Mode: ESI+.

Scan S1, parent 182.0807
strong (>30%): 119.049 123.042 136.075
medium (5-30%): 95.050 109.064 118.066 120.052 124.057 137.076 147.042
Assigned ions: 136.075 C8H10NO+, 119.049 C8H7O+, 118.066 C8H8N+, 95.050 C6H7O+. [M+H]+ of C9H11NO3: Tyrosine, NC(Cc1ccc(O)cc1)C(=O)O. Likely class: Carboxylic acids and derivatives. Eluted at 210 s.
Ranked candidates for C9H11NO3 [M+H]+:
  0.93 Tyrosine, NC(Cc1ccc(O)cc1)C(=O)O
  0.07 other

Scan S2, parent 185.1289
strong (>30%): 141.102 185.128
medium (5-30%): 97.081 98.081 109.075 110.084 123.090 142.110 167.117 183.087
Ion C9H17N2O2+, likely [M+H]+ of C9H16N2O2; structure open. Eluted at 138 s.

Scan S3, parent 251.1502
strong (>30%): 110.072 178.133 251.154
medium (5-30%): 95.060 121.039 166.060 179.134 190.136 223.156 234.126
Ion formula C12H19N4O2+; adduct and structure open. Likely class: Carboxylic acids and derivatives. Eluted at 317 s.

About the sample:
Source given for the study: Colostethus panamansis
Acquired on: maXis
Sample metadata: medium: R2A broth; setting: dorsal skin; extract: ethyl acetate
Dataset: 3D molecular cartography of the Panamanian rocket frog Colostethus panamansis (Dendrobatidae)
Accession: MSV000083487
